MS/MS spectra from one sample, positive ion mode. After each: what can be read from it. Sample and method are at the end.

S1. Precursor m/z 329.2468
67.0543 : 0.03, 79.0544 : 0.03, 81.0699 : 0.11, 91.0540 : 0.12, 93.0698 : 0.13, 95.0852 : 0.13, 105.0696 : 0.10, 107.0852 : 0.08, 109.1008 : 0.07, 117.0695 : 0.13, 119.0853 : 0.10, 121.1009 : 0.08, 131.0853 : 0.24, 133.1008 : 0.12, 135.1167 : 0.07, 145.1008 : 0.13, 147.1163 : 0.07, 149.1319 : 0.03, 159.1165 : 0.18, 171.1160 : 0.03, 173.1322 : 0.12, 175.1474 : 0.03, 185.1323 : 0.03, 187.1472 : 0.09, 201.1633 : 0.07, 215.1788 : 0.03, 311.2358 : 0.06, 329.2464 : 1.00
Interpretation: Ion formula C22H33O2+; adduct and structure open. Estimated probability 1.00. Elutes at 6.7 min.
Assigned peaks: 67.0543 = C5H7+; 79.0544 = C6H7+; 81.0699 = C6H9+; 91.0540 = C7H7+; 93.0698 = C7H9+; 95.0852 = C7H11+; 105.0696 = C8H9+; 107.0852 = C8H11+; 109.1008 = C8H13+; 117.0695 = C9H9+; 119.0853 = C9H11+; 121.1009 = C9H13+; 131.0853 = C10H11+; 133.1008 = C10H13+; 135.1167 = C10H15+; 145.1008 = C11H13+; 147.1163 = C11H15+; 149.1319 = C11H17+; 159.1165 = C12H15+; 171.1160 = C13H15+; 173.1322 = C13H17+; 175.1474 = C13H19+; 185.1323 = C14H17+; 187.1472 = C14H19+; 201.1633 = C15H21+; 215.1788 = C16H23+; 311.2358 = C22H31O+; 329.2464 = precursor

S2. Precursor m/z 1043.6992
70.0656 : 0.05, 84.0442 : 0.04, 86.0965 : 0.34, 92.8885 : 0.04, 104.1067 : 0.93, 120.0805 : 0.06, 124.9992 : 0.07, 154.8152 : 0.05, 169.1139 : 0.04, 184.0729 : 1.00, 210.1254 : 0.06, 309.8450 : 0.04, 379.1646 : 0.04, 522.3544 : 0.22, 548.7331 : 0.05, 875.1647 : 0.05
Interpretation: Ion formula C52H105N2O14P2+; adduct and structure open. Estimated probability 0.99. Elutes at 6.4 min.
Assigned peaks: 70.0656 = C4H8N+; 84.0442 = C4H6NO+; 86.0965 = C5H12N+; 104.1067 = C5H14NO+; 120.0805 = C8H10N+; 124.9992 = C2H6O4P+; 184.0729 = C5H15NO4P+; 210.1254 = C8H21NO3P+

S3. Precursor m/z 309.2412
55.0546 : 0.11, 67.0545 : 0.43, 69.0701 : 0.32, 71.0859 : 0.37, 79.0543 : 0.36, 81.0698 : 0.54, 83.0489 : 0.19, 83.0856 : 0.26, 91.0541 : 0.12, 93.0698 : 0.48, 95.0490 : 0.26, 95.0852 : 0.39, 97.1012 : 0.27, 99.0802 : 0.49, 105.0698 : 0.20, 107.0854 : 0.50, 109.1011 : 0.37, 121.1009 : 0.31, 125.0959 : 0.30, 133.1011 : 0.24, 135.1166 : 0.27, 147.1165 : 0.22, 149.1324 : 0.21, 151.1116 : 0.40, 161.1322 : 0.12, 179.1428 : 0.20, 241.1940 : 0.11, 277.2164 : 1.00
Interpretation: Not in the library, but it fragments like FA 18:3;O offset by +14.0157 = +CH2. That gives C19H32O3 ([M+H]+). Suggests one more CH2 (methylated form or homolog). The formula is firmer than the structure. Elutes at 6.4 min.
Assigned peaks: 55.0546 = C4H7+; 67.0545 = C5H7+; 69.0701 = C5H9+; 71.0859 = C5H11+; 79.0543 = C6H7+; 81.0698 = C6H9+; 83.0489 = C5H7O+; 83.0856 = C6H11+; 91.0541 = C7H7+; 93.0698 = C7H9+; 95.0490 = C6H7O+; 95.0852 = C7H11+; 97.1012 = C7H13+; 99.0802 = C6H11O+; 105.0698 = C8H9+; 107.0854 = C8H11+; 109.1011 = C8H13+; 121.1009 = C9H13+; 125.0959 = C8H13O+; 133.1011 = C10H13+; 135.1166 = C10H15+; 147.1165 = C11H15+; 149.1324 = C11H17+; 151.1116 = C10H15O+; 161.1322 = C12H17+; 179.1428 = C12H19O+; 277.2164 = C18H29O2+

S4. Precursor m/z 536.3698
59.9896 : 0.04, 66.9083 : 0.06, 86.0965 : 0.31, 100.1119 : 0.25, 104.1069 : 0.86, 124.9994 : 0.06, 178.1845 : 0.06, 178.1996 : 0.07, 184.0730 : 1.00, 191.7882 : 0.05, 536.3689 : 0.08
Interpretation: LPC 19:1, C27H54NO7P, [M+H]+; lysophosphatidylcholine by its class-specific fragments. Elutes at 6.7 min.
Assigned peaks: 86.0965 = C5H12N+; 100.1119 = C6H14N+; 104.1069 = C5H14NO+; 124.9994 = C2H6O4P+; 184.0730 = C5H15NO4P+; 536.3689 = precursor

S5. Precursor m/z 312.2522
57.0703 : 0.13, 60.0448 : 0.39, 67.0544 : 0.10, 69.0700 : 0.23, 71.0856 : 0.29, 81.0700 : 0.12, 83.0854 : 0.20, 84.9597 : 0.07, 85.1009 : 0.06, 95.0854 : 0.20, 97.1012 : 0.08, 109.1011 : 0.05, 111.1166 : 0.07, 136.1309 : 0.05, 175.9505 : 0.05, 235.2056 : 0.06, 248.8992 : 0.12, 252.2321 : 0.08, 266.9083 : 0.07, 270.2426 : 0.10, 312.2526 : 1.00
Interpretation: Ion formula C18H34NO3+; adduct and structure open. Estimated probability 0.92. Elutes at 6.5 min.
Assigned peaks: 57.0703 = C4H9+; 60.0448 = C2H6NO+; 67.0544 = C5H7+; 69.0700 = C5H9+; 71.0856 = C5H11+; 81.0700 = C6H9+; 83.0854 = C6H11+; 85.1009 = C6H13+; 95.0854 = C7H11+; 97.1012 = C7H13+; 109.1011 = C8H13+; 111.1166 = C8H15+; 235.2056 = C16H27O+; 252.2321 = C16H30NO+; 270.2426 = C16H32NO2+; 312.2526 = precursor

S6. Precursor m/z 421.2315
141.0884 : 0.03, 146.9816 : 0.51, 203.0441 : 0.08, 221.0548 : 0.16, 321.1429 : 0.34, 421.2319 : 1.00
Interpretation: Ion C18H39NaO7P+, likely [M+Na]+ of C18H39O7P; structure open. Estimated probability 1.00. Elutes at 6.6 min.
Assigned peaks: 141.0884 = C6H14NaO2+; 146.9816 = C2H5NaO4P+; 203.0441 = C6H13NaO4P+; 221.0548 = C6H15NaO5P+; 321.1429 = C12H27NaO6P+; 421.2319 = precursor
Possible structures for C18H39O7P [M+Na]+ (probability): 0.17 Tri(butoxyethyl)phosphate, CCCCOCCOP(=O)(OCCOCCCC)OCCOCCCC; 0.83 not listed

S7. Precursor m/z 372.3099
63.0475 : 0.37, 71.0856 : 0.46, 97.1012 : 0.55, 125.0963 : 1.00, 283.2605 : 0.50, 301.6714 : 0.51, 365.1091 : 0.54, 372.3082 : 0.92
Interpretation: Ion formula C21H42NO4+; adduct and structure open. Estimated probability 0.99. Elutes at 6.5 min.
Assigned peaks: 71.0856 = C5H11+; 97.1012 = C7H13+; 125.0963 = C8H13O+; 372.3082 = precursor
Possible structures for C21H38O4 [M+NH4]+ (probability): 0.17 CCCCCC(C)(O)CCC1CCC(=O)C1CCCCCCC(=O)O; 0.03 CC(C)(C)COC(=O)CC(CC(C)(C)C)C(=O)OCC1CCCCC1; 0.80 not listed

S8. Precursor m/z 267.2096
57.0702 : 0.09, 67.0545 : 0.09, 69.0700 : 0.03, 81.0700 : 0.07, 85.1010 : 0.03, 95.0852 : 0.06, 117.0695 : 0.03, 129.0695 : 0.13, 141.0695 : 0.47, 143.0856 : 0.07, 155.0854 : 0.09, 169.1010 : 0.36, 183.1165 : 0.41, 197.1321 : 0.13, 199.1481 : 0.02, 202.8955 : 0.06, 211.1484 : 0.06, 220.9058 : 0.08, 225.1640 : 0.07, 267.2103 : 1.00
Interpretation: Ion formula C20H27+; adduct and structure open. Estimated probability 0.98. Elutes at 6.4 min.
Assigned peaks: 57.0702 = C4H9+; 67.0545 = C5H7+; 69.0700 = C5H9+; 81.0700 = C6H9+; 85.1010 = C6H13+; 95.0852 = C7H11+; 117.0695 = C9H9+; 129.0695 = C10H9+; 141.0695 = C11H9+; 143.0856 = C11H11+; 155.0854 = C12H11+; 169.1010 = C13H13+; 183.1165 = C14H15+; 197.1321 = C15H17+; 199.1481 = C15H19+; 211.1484 = C16H19+; 225.1640 = C17H21+; 267.2103 = precursor

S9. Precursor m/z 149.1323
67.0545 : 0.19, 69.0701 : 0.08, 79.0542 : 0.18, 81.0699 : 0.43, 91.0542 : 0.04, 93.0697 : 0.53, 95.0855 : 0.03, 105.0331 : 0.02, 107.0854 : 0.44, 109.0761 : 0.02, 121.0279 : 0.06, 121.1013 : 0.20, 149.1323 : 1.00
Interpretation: Ion formula C11H17+; adduct and structure open. Estimated probability 1.00. Elutes at 6.6 min.
Assigned peaks: 67.0545 = C5H7+; 69.0701 = C5H9+; 79.0542 = C6H7+; 81.0699 = C6H9+; 91.0542 = C7H7+; 93.0697 = C7H9+; 95.0855 = C7H11+; 107.0854 = C8H11+; 121.1013 = C9H13+; 149.1323 = precursor

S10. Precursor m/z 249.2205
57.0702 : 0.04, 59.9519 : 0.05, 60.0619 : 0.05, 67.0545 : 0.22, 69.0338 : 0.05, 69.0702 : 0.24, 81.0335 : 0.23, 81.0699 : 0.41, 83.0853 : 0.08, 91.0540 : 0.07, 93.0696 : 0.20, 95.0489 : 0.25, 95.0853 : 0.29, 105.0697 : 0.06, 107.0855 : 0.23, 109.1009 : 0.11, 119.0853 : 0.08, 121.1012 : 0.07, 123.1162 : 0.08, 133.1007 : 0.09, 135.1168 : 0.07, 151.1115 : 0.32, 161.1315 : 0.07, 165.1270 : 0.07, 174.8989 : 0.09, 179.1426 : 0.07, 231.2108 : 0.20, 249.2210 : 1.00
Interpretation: Ion formula C17H29O+; adduct and structure open. Estimated probability 1.00. Elutes at 6.6 min.
Assigned peaks: 57.0702 = C4H9+; 67.0545 = C5H7+; 69.0338 = C4H5O+; 69.0702 = C5H9+; 81.0335 = C5H5O+; 81.0699 = C6H9+; 83.0853 = C6H11+; 91.0540 = C7H7+; 93.0696 = C7H9+; 95.0489 = C6H7O+; 95.0853 = C7H11+; 105.0697 = C8H9+; 107.0855 = C8H11+; 109.1009 = C8H13+; 119.0853 = C9H11+; 121.1012 = C9H13+; 123.1162 = C9H15+; 133.1007 = C10H13+; 135.1168 = C10H15+; 151.1115 = C10H15O+; 161.1315 = C12H17+; 165.1270 = C11H17O+; 179.1426 = C12H19O+; 231.2108 = C17H27+; 249.2210 = precursor

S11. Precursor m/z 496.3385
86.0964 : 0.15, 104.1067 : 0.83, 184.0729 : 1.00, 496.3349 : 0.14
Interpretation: Level 3: LPC 16:0 | C24H50NO7P | [M+H]+. Elutes at 6.6 min.
Assigned peaks: 86.0964 = C5H12N+; 104.1067 = C5H14NO+; 184.0729 = C5H15NO4P+; 496.3349 = precursor

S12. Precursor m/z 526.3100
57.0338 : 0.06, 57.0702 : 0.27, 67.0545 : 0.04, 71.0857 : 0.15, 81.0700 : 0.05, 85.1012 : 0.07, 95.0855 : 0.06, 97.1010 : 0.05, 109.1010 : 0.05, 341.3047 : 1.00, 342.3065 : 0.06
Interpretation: Ion formula C24H49NO9P+; adduct and structure open. Class: Glycerophospholipids. Estimated probability 1.00. Elutes at 6.6 min.
Assigned peaks: 57.0338 = C3H5O+; 57.0702 = C4H9+; 67.0545 = C5H7+; 71.0857 = C5H11+; 81.0700 = C6H9+; 85.1012 = C6H13+; 95.0855 = C7H11+; 97.1010 = C7H13+; 109.1010 = C8H13+; 341.3047 = C21H41O3+

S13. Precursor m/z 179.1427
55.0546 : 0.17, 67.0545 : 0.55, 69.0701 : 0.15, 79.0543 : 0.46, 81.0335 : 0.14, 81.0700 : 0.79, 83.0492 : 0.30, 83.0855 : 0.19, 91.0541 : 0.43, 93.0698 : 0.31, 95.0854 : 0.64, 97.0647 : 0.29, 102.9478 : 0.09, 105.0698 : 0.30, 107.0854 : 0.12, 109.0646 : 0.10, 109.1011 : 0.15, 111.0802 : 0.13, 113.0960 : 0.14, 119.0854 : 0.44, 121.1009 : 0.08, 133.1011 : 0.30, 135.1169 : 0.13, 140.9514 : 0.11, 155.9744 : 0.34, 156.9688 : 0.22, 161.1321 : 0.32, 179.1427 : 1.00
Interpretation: Ion formula C12H19O+; adduct and structure open. Estimated probability 0.99. Elutes at 6.5 min.
Assigned peaks: 55.0546 = C4H7+; 67.0545 = C5H7+; 69.0701 = C5H9+; 79.0543 = C6H7+; 81.0335 = C5H5O+; 81.0700 = C6H9+; 83.0492 = C5H7O+; 83.0855 = C6H11+; 91.0541 = C7H7+; 93.0698 = C7H9+; 95.0854 = C7H11+; 97.0647 = C6H9O+; 105.0698 = C8H9+; 107.0854 = C8H11+; 109.0646 = C7H9O+; 109.1011 = C8H13+; 111.0802 = C7H11O+; 113.0960 = C7H13O+; 119.0854 = C9H11+; 121.1009 = C9H13+; 133.1011 = C10H13+; 135.1169 = C10H15+; 161.1321 = C12H17+; 179.1427 = precursor

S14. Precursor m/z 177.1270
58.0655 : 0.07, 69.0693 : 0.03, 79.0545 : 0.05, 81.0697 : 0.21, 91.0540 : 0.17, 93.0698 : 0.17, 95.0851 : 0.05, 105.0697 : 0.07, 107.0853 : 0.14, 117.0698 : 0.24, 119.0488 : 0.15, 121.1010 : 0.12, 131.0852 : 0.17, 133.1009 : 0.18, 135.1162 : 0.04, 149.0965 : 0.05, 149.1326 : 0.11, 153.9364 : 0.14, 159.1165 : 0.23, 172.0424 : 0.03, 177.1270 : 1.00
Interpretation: Ion formula C12H17O+; adduct and structure open. Estimated probability 1.00. Elutes at 6.6 min.
Assigned peaks: 69.0693 = C5H9+; 79.0545 = C6H7+; 81.0697 = C6H9+; 91.0540 = C7H7+; 93.0698 = C7H9+; 95.0851 = C7H11+; 105.0697 = C8H9+; 107.0853 = C8H11+; 117.0698 = C9H9+; 119.0488 = C8H7O+; 121.1010 = C9H13+; 131.0852 = C10H11+; 133.1009 = C10H13+; 135.1162 = C10H15+; 149.0965 = C10H13O+; 149.1326 = C11H17+; 159.1165 = C12H15+; 177.1270 = precursor

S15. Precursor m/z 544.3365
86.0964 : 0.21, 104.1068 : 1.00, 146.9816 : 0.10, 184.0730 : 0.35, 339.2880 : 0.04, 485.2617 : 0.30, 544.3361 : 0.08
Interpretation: C26H52NO7P, seen as [M+Na]+: LPC 18:1. Elutes at 6.5 min.
Assigned peaks: 86.0964 = C5H12N+; 104.1068 = C5H14NO+; 146.9816 = C2H5NaO4P+; 485.2617 = C23H43NaO7P+; 544.3361 = precursor

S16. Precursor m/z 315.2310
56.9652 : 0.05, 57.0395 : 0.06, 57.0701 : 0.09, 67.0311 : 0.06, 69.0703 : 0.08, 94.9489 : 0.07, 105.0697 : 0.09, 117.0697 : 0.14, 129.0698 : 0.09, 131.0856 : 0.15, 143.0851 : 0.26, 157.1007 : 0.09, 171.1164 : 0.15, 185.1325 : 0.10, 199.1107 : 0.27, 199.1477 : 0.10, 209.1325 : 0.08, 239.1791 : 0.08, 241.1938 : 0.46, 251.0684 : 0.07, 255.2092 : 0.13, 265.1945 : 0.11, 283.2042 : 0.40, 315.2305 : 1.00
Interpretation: Ion formula C21H31O2+; adduct and structure open. Estimated probability 1.00. Elutes at 6.7 min.
Assigned peaks: 57.0701 = C4H9+; 69.0703 = C5H9+; 105.0697 = C8H9+; 117.0697 = C9H9+; 129.0698 = C10H9+; 131.0856 = C10H11+; 143.0851 = C11H11+; 157.1007 = C12H13+; 171.1164 = C13H15+; 185.1325 = C14H17+; 199.1107 = C14H15O+; 199.1477 = C15H19+; 239.1791 = C18H23+; 241.1938 = C18H25+; 265.1945 = C20H25+; 283.2042 = C20H27O+; 315.2305 = precursor

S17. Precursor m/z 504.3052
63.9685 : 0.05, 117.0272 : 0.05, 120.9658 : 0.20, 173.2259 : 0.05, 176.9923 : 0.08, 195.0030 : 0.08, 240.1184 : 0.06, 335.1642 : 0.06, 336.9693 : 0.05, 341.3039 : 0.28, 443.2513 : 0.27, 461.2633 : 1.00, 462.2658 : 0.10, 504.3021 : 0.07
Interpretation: [M+Na]+ of LPE 18:0, C23H48NO7P; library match, given at the level the spectrum supports. Elutes at 6.8 min.
Assigned peaks: 176.9923 = C3H7NaO5P+; 195.0030 = C3H9NaO6P+; 341.3039 = C21H41O3+; 443.2513 = C21H41NaO6P+; 461.2633 = C21H43NaO7P+; 504.3021 = precursor

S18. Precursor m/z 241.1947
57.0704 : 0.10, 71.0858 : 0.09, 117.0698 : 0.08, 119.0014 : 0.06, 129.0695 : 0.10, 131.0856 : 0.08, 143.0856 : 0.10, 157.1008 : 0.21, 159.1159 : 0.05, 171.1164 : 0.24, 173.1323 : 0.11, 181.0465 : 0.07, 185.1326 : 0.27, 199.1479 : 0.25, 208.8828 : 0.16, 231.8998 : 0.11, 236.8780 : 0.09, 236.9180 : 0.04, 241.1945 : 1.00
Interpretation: Ion formula C18H25+; adduct and structure open. Estimated probability 0.99. Elutes at 6.5 min.
Assigned peaks: 57.0704 = C4H9+; 71.0858 = C5H11+; 117.0698 = C9H9+; 129.0695 = C10H9+; 131.0856 = C10H11+; 143.0856 = C11H11+; 157.1008 = C12H13+; 159.1159 = C12H15+; 171.1164 = C13H15+; 173.1323 = C13H17+; 185.1326 = C14H17+; 199.1479 = C15H19+; 241.1945 = precursor

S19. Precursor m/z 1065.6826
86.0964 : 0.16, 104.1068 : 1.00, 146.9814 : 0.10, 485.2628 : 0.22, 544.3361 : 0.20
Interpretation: Ion formula C52H104N2NaO14P2+; adduct and structure open. Estimated probability 0.99. Elutes at 6.4 min.
Assigned peaks: 86.0964 = C5H12N+; 104.1068 = C5H14NO+; 146.9814 = C2H5NaO4P+

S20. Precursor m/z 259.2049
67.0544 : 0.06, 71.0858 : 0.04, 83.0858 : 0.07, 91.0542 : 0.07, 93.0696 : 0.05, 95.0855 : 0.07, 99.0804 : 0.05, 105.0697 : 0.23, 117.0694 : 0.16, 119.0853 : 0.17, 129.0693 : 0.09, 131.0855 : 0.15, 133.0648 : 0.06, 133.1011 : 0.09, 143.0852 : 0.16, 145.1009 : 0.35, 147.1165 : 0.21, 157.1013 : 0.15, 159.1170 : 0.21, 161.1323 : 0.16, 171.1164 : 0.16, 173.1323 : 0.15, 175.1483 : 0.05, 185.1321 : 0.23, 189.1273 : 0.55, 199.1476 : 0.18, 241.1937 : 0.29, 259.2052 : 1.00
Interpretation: Ion formula C18H27O+; adduct and structure open. Estimated probability 1.00. Elutes at 6.5 min.
Assigned peaks: 67.0544 = C5H7+; 71.0858 = C5H11+; 83.0858 = C6H11+; 91.0542 = C7H7+; 93.0696 = C7H9+; 95.0855 = C7H11+; 99.0804 = C6H11O+; 105.0697 = C8H9+; 117.0694 = C9H9+; 119.0853 = C9H11+; 129.0693 = C10H9+; 131.0855 = C10H11+; 133.0648 = C9H9O+; 133.1011 = C10H13+; 143.0852 = C11H11+; 145.1009 = C11H13+; 147.1165 = C11H15+; 157.1013 = C12H13+; 159.1170 = C12H15+; 161.1323 = C12H17+; 171.1164 = C13H15+; 173.1323 = C13H17+; 175.1483 = C13H19+; 185.1321 = C14H17+; 189.1273 = C13H17O+; 199.1476 = C15H19+; 241.1937 = C18H25+; 259.2052 = precursor

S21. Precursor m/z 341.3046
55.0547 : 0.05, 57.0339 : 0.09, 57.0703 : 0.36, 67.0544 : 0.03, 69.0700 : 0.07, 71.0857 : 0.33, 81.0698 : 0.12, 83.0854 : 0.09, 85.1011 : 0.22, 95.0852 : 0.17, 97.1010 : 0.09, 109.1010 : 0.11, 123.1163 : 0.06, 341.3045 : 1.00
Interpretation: Ion formula C21H41O3+; adduct and structure open. Possibly formed in the source. Estimated probability 1.00. Elutes at 6.6 min.
Assigned peaks: 55.0547 = C4H7+; 57.0339 = C3H5O+; 57.0703 = C4H9+; 67.0544 = C5H7+; 69.0700 = C5H9+; 71.0857 = C5H11+; 81.0698 = C6H9+; 83.0854 = C6H11+; 85.1011 = C6H13+; 95.0852 = C7H11+; 97.1010 = C7H13+; 109.1010 = C8H13+; 123.1163 = C9H15+; 341.3045 = precursor

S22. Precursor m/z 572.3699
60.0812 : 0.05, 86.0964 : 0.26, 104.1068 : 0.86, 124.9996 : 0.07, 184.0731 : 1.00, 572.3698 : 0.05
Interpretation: Lipid: LPC 22:4 (C30H54NO7P, [M+H]+). Double-bond position and branching are not determined. Elutes at 6.5 min.
Assigned peaks: 60.0812 = C3H10N+; 86.0964 = C5H12N+; 104.1068 = C5H14NO+; 124.9996 = C2H6O4P+; 184.0731 = C5H15NO4P+; 572.3698 = precursor

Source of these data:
Organism: Mus musculus
MS platform: Q Exactive
Preparation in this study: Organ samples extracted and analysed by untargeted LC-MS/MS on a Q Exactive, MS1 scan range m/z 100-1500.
This injection: sex: female
Study: ABX 3D Mouse Plates 22-28
